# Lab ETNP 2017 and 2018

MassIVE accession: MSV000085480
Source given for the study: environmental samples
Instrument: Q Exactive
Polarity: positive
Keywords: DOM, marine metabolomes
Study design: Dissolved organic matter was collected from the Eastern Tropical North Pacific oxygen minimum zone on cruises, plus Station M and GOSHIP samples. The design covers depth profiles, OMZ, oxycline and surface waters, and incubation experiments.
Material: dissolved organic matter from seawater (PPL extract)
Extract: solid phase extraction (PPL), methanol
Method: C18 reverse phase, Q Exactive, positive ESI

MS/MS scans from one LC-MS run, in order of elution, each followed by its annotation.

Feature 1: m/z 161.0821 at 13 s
79.0293/12 [C4H3N2+ (loss of C4H6N2)] 92.0495/10 [C6H6N+ (loss of C2H3N3)] 93.0448/62 [C5H5N2+ (loss of C3H4N2)] 95.0604/18 [C5H7N2+ (loss of C3H2N2)] 96.0444/24 107.0604/6 [C6H7N2+ (loss of C2H2N2)] 108.0555/7 [C5H6N3+ (loss of C3H3N)] 111.0553/10 119.0604/22 [C7H7N2+ (loss of CH2N2)] 120.0557/99 [C6H6N3+ (loss of C2H3N)] 121.0635/27 [C6H7N3+•] 134.0713/18 [C7H8N3+ (loss of HCN)] 136.0505/5 161.0823/100 [precursor]
-> The ion is C8H9N4+.

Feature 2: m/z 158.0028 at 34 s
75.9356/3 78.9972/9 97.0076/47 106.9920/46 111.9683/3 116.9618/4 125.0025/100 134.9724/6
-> No annotation.

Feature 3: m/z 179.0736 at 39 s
75.0443/6 [C3H7O2+] 85.0286/2 87.0442/3 89.0234/5 [C3H5O3+ (loss of C4H10S)] 99.0441/17 [C5H7O2+ (loss of C2H8OS)] 99.0635/3 105.0690/3 117.0547/100 [C5H9O3+ (loss of C2H6S)] 133.0645/3 133.1011/4 161.0598/3 161.1001/6 179.0713/11
-> [M]+ of C7H15O3S: (4-carboxy-3-hydroxybutyl)-dimethylsulfanium, C[S+](C)CCC(O)CC(=O)O, or an isomer much like it.

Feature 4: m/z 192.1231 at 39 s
86.0602/10 [C4H8NO+] 88.0758/12 [C4H10NO+] 98.0601/26 [C5H8NO+ (loss of C3H10O3)] 99.0441/11 [C5H7O2+ (loss of C3H11NO2)] 100.0244/8 100.0757/9 [C5H10NO+ (loss of C3H8O3)] 112.0758/16 [C6H10NO+ (loss of C2H8O3)] 116.0706/8 [C5H10NO2+ (loss of C3H8O2)] 118.0863/100 [C5H12NO2+ (loss of C3H6O2)] 128.0193/49 142.0864/12 [C7H12NO2+ (loss of CH6O2)] 146.0300/11 174.1126/38 [C8H16NO3+ (loss of H2O)] 192.1231/82 [precursor]
-> Likely formula C8H17NO4 ([M+H]+, ion C8H18NO4+).

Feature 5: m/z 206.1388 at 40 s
88.0758/45 [C4H10NO+] 98.0965/7 [C6H12N+] 99.0441/14 [C5H7O2+] 100.0757/7 [C5H10NO+] 112.0757/10 [C6H10NO+ (loss of C3H10O3)] 113.0598/11 [C6H9O2+ (loss of C3H11NO2)] 114.0914/11 [C6H12NO+ (loss of C3H8O3)] 118.0863/33 [C5H12NO2+ (loss of C4H8O2)] 126.0914/24 [C7H12NO+ (loss of C2H8O3)] 132.1020/62 [C6H14NO2+ (loss of C3H6O2)] 156.1020/10 [C8H14NO2+ (loss of CH6O2)] 174.1126/6 [C8H16NO3+ (loss of CH4O)] 188.1281/23 [C9H18NO3+ (loss of H2O)] 206.1385/100 [precursor]
-> The ion is C9H20NO4+.

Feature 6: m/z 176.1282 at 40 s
84.0446/14 [C4H6NO+ (loss of C4H12O2)] 88.0758/83 [C4H10NO+ (loss of C4H8O2)] 98.0601/16 [C5H8NO+ (loss of C3H10O2)] 100.0758/27 [C5H10NO+ (loss of C3H8O2)] 102.0914/51 [C5H12NO+ (loss of C3H6O2)] 114.0915/44 [C6H12NO+ (loss of C2H6O2)] 116.0707/14 [C5H10NO2+ (loss of C3H8O)] 118.0863/58 [C5H12NO2+ (loss of C3H6O)] 125.0027/29 132.1020/83 [C6H14NO2+ (loss of C2H4O)] 144.1020/60 [C7H14NO2+ (loss of CH4O)] 158.0816/18 158.1178/33 [C8H16NO2+ (loss of H2O)] 176.1284/100 [precursor]
-> Likely formula C8H17NO3 ([M+H]+, ion C8H18NO3+).

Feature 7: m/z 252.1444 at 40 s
97.0287/11 [C5H5O2+] 104.1071/100 [C5H14NO+] 127.0394/11 [C6H7O3+] 132.1021/14 [C6H14NO2+] 134.0814/16 [C5H12NO3+] 142.0865/9 [C7H12NO2+] 172.0969/60 [C8H14NO3+ (loss of C2H8O3)] 176.1069/16 177.1152/30 184.0974/10 [C9H14NO3+ (loss of CH8O3)] 204.1234/37 [C9H18NO4+ (loss of CH4O2)] 216.0875/13 234.0938/17 234.1338/55 [C10H20NO5+ (loss of H2O)]
-> Best ion formula, uncertain: C10H22NO6+.

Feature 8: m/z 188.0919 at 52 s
83.0494/43 [C5H7O+] 84.0446/90 [C4H6NO+] 85.0286/20 [C4H5O2+] 96.0444/18 [C5H6NO+ (loss of C3H8O3)] 100.0758/16 [C5H10NO+ (loss of C3H4O3)] 110.0601/29 [C6H8NO+ (loss of C2H6O3)] 111.0441/82 [C6H7O2+ (loss of C2H7NO2)] 114.0551/26 [C5H8NO2+ (loss of C3H6O2)] 126.0551/54 [C6H8NO2+ (loss of C2H6O2)] 128.0707/100 [C6H10NO2+ (loss of C2H4O2)] 129.0547/33 [C6H9O3+ (loss of C2H5NO)] 146.0813/19 [C6H12NO3+ (loss of C2H2O)] 170.0812/41 [C8H12NO3+ (loss of H2O)] 188.0919/72 [precursor]
-> The ion is C8H14NO4+.
